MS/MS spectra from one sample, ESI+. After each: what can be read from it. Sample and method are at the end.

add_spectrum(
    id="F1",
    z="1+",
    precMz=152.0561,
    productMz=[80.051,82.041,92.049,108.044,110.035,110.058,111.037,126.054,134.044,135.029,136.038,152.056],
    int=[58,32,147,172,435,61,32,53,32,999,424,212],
    assignment=["","","","","C4H4N3O+ (loss of CH2N2)","","","","","C5H3N4O+ (loss of NH3)","","C5H6N5O+ (precursor)"]
)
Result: The ion is C5H6N5O+. It comes off at 0.5 min.

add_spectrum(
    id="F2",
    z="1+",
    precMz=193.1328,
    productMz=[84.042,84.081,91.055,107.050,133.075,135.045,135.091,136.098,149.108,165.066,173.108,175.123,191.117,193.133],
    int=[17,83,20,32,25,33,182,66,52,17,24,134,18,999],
    assignment=["","C5H10N+","C7H7+","C7H7O+ (loss of C4H10N2)","C8H9N2+ (loss of C3H8O)","","C8H11N2+ (loss of C3H6O)","","C9H13N2+ (loss of C2H4O)","","","C11H15N2+ (loss of H2O)","","C11H17N2O+ (precursor)"]
)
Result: Ion formula probably C11H17N2O+. It comes off at 0.5 min.

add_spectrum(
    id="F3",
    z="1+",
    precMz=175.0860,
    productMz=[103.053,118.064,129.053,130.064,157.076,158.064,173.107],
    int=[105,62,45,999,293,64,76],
    assignment=["C8H7+ (loss of C2H4N2O)","C8H8N+ (loss of C2H3NO)","","C9H8N+ (loss of CH3NO)","C10H9N2+ (loss of H2O)","",""]
)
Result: C10H11N2O+; most likely C10H10N2O as [M+H]+. No structure assigned. It comes off at 1.1 min.
Structure candidates for C10H10N2O [M+H]+, most likely first: 2-amino-1-(1H-indol-3-yl)ethanone, NCC(=O)c1c[nH]c2ccccc12: 0.16; not listed: 0.84

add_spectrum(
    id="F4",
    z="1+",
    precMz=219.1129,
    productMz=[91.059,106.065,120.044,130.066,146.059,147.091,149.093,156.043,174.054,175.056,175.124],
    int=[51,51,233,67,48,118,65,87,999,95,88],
    assignment=["","C7H8N+","C7H6NO+ (loss of C5H9NO)","C9H8N+ (loss of C3H7NO2)","C9H8NO+ (loss of C3H7NO)","C9H11N2+ (loss of C3H4O2)","","C10H6NO+ (loss of C2H9NO)","C10H8NO2+ (loss of C2H7N)","","C11H15N2+ (loss of CO2)"]
)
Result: C12H15N2O2+; most likely C12H14N2O2 as [M+H]+. No structure assigned. It comes off at 1.6 min.
Structure candidates for C12H14N2O2 [M+H]+, most likely first: 3-[(dimethylamino)methyl]-4-hydroxy-1H-quinolin-2-one, CN(C)Cc1c(O)c2ccccc2[nH]c1=O: 0.46; not listed: 0.54

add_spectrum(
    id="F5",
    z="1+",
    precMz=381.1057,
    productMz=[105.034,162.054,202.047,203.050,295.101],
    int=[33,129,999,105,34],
    assignment=["","C9H8NO2+","C9H9NNaO3+","",""]
)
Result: The ion is C18H18N2NaO6+. It comes off at 2.0 min.

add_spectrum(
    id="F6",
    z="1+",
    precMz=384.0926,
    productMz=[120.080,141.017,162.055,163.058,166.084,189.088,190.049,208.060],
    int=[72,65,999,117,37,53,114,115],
    assignment=["C8H10N+","C6H5O4+","C9H8NO2+","","","","C10H8NO3+","C10H10NO4+"]
)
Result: C16H18NO10+; most likely C16H17NO10 as [M+H]+. No structure assigned. It comes off at 2.2 min.

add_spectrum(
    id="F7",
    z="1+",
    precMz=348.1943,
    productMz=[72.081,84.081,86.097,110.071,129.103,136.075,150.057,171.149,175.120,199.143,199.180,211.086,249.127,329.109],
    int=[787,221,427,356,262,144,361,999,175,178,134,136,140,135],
    assignment=["C4H10N+","C5H10N+","C5H12N+","C5H8N3+","C6H13N2O+","C8H10NO+","C5H12NO2S+","C9H19N2O+","","C10H19N2O2+","C11H23N2O+","","C10H21N2O3S+ (loss of C5H9NO)",""]
)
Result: C15H30N3O4S+; most likely C15H29N3O4S as [M+H]+. No structure assigned. It comes off at 2.5 min.
Structure candidates for C15H29N3O4S [M+H]+, most likely first: Val-Val-Met, CSCCC(NC(=O)C(NC(=O)C(N)C(C)C)C(C)C)C(=O)O: 0.47; not listed: 0.53

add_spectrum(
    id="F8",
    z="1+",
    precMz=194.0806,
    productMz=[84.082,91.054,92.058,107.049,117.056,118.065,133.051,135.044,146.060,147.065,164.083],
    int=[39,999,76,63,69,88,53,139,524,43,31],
    assignment=["","C7H7+","","C7H7O+ (loss of C3H5NO2)","","C8H8N+ (loss of C2H4O3)","","C8H7O2+ (loss of C2H5NO)","C9H8NO+ (loss of CH4O2)","",""]
)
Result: C10H12NO3+; most likely C10H11NO3 as [M+H]+. No structure assigned. It comes off at 2.6 min.
Structure candidates for C10H11NO3 [M+H]+, most likely first: Phenylacetylglycine, O=C(O)CNC(=O)Cc1ccccc1: 0.24; not listed: 0.76

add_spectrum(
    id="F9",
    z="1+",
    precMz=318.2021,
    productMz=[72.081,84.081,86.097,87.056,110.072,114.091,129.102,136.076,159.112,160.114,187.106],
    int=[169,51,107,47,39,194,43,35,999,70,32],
    assignment=["C4H10N+","C5H10N+","C5H12N+","","","","C6H13N2O+","","C7H15N2O2+","",""]
)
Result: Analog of ValylIsoleucine (CCC(C)C(NC(=O)C(N)C(C)C)C(=O)O); mass difference +87.0320, +C3H5NO2. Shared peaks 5, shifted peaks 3. Ion C14H28N3O5+, neutral C14H27N3O5. The formula is firmer than the structure. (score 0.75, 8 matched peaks). It comes off at 2.7 min.

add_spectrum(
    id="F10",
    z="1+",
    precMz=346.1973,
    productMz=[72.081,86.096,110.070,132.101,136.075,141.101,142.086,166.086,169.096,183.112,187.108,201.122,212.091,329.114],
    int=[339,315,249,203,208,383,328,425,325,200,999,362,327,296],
    assignment=["C4H10N+","C5H12N+","C5H8N3+","C6H14NO2+","C8H10NO+","C7H13N2O+","C7H12NO2+","C9H12NO2+","C8H13N2O2+","C9H15N2O2+","C8H15N2O3+","C9H17N2O3+","C10H14NO4+",""]
)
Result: C15H28N3O6+; most likely C15H27N3O6 as [M+H]+. No structure assigned. It comes off at 2.8 min.

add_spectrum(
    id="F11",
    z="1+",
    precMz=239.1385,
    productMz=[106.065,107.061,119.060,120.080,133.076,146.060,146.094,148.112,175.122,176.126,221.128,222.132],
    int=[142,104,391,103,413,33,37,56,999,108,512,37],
    assignment=["C7H8N+","C6H7N2+","C7H7N2+","C8H10N+","C8H9N2+","","","C10H14N+ (loss of C2H5NO3)","C11H15N2+ (loss of CH2O2 + H2O)","","C12H17N2O2+ (loss of H2O)",""]
)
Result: C12H19N2O3+; most likely C12H18N2O3 as [M+H]+. No structure assigned. Class: Carboxylic acids and derivatives. It comes off at 2.8 min.

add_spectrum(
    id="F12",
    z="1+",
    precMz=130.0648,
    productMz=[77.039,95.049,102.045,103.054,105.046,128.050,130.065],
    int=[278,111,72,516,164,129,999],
    assignment=["C6H5+ (loss of C3H3N)","","","C8H7+ (loss of HCN)","","","C9H8N+ (precursor)"]
)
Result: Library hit: Quinoline; C9H7N; [M+H]+; c1ccc2ncccc2c1. Could also be Isoquinoline (c1ccc2cnccc2c1). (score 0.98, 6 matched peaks). It comes off at 3.0 min.

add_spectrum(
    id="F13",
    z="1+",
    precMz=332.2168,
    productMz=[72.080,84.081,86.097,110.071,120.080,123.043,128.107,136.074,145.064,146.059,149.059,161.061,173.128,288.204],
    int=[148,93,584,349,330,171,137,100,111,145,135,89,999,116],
    assignment=["C4H10N+","C5H10N+","C5H12N+","C5H8N3+","C8H10N+","","C7H14NO+","C8H10NO+","C10H9O+","C9H8NO+","C9H9O2+","C10H9O2+","C8H17N2O2+",""]
)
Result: C15H30N3O5+; most likely C15H29N3O5 as [M+H]+. No structure assigned. It comes off at 3.2 min.
Structure candidates for C15H29N3O5 [M+H]+, most likely first: Ser-Leu-Leu, CC(C)CC(NC(=O)C(CC(C)C)NC(=O)C(N)CO)C(=O)O: 0.08; Ser-Leu-Ile, CCC(C)C(NC(=O)C(CC(C)C)NC(=O)C(N)CO)C(=O)O: 0.05; Ser-Ile-Ile, CCC(C)C(NC(=O)C(NC(=O)C(N)CO)C(C)CC)C(=O)O: 0.05; Ser-Ile-Leu, CCC(C)C(NC(=O)C(N)CO)C(=O)NC(CC(C)C)C(=O)O: 0.04; not listed: 0.78

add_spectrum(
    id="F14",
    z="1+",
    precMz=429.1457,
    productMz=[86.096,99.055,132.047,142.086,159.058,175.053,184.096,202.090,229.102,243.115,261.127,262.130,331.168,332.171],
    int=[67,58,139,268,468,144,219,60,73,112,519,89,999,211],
    assignment=["C5H12N+","C4H7N2O+","C5H10NOS+","C7H12NO2+","","","C9H14NO3+","C9H16NO2S+","","","","","C15H27N2O4S+ (loss of H3PO4)",""]
)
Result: C15H30N2O8PS+; most likely C15H29N2O8PS as [M+H]+. No structure assigned. Class: Carboxylic acids and derivatives. It comes off at 3.3 min.
Structure candidates for C15H29N2O8PS [M+H]+, most likely first: butanoyl-4'-phosphopantetheine, CCCC(=O)SCCNC(=O)CCNC(=O)C(O)C(C)(C)COP(=O)(O)O: 0.47; not listed: 0.53

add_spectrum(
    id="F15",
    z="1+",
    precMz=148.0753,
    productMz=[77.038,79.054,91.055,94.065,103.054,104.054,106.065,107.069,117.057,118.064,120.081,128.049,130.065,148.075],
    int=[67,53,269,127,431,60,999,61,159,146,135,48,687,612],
    assignment=["C6H5+ (loss of C3H5NO)","C6H7+ (loss of C3H3NO)","C7H7+ (loss of C2H3NO)","C6H8N+ (loss of C3H2O)","C8H7+ (loss of CH3NO)","","C7H8N+ (loss of C2H2O)","","","C8H8N+ (loss of CH2O)","C8H10N+ (loss of CO)","","C9H8N+ (loss of H2O)","C9H10NO+ (precursor)"]
)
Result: The ion is C9H10NO+. It comes off at 3.4 min.

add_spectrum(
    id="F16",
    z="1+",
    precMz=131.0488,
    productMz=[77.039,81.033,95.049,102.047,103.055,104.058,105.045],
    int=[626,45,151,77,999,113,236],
    assignment=["C6H5+ (loss of C3H2O)","C5H5O+ (loss of C4H2)","","","C8H7+ (loss of CO)","",""]
)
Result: The ion is C9H7O+. It comes off at 3.5 min.

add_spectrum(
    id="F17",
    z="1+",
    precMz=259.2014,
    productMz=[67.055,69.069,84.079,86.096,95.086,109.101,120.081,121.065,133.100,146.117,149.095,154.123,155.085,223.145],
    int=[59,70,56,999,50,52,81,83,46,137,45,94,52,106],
    assignment=["C5H7+","C5H9+","","C5H12N+","C7H11+","C8H13+","C8H10N+","C8H9O+","C10H13+","C7H16NO2+","C10H13O+","C9H16NO+","",""]
)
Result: C13H27N2O3+; most likely C13H26N2O3 as [M+H]+. No structure assigned. It comes off at 3.5 min.

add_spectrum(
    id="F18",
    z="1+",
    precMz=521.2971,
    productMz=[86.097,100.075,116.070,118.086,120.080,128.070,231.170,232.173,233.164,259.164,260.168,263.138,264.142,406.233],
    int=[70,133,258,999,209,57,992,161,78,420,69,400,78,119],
    assignment=["C5H12N+","C5H10NO+","C5H10NO2+","C5H12NO2+","C8H10N+","C6H10NO2+","C11H23N2O3+","","C14H21N2O+","C12H23N2O4+","","C14H19N2O3+","","C21H32N3O5+"]
)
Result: C26H41N4O7+; most likely C26H40N4O7 as [M+H]+. No structure assigned. It comes off at 3.5 min.

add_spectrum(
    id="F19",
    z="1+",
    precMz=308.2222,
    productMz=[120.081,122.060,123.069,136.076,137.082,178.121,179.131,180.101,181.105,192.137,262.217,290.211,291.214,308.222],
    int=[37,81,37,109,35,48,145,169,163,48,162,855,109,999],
    assignment=["C8H10N+","C7H8NO+","","C8H10NO+","","C11H16NO+","","C10H14NO2+","","C12H18NO+","C17H28NO+ (loss of CH2O2)","C18H28NO2+ (loss of H2O)","","C18H30NO3+ (precursor)"]
)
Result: C18H30NO3+; most likely C18H29NO3 as [M+H]+. No structure assigned. It comes off at 4.4 min.

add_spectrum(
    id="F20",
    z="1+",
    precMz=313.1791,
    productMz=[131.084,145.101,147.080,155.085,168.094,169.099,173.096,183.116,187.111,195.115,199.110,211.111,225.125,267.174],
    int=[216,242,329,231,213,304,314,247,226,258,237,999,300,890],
    assignment=["C10H11+","C11H13+","C10H11O+","C12H11+","","","C12H13O+","C14H15+","C13H15O+","C15H15+","C14H15O+","C15H15O+","C16H17O+ (loss of C4H8O2)","C19H23O+ (loss of CH2O2)"]
)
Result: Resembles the [M+H-H2O]+ spectrum of 9-hydroxy-1,4a-dimethyl-7-propan-2-yl-2,3,4,9,10,10a-hexahydrophenanthrene-1-carboxylic acid (CC(C)c1ccc2c(c1)C(O)CC1C(C)(C(=O)O)CCCC21C, m/z 299.2006); the precursor differs by +O -H2. (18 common, 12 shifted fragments) Ion formula C20H25O3+. The scaffold is a hypothesis. It comes off at 4.4 min.

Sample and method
Sample origin: Mus musculus
MS platform: maXis
Preparation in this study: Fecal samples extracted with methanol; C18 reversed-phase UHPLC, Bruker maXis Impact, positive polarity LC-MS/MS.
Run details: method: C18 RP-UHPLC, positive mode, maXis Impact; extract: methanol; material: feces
Project: SEED Mouse Fecal
Tags: mouse, fecal, SEED
Repository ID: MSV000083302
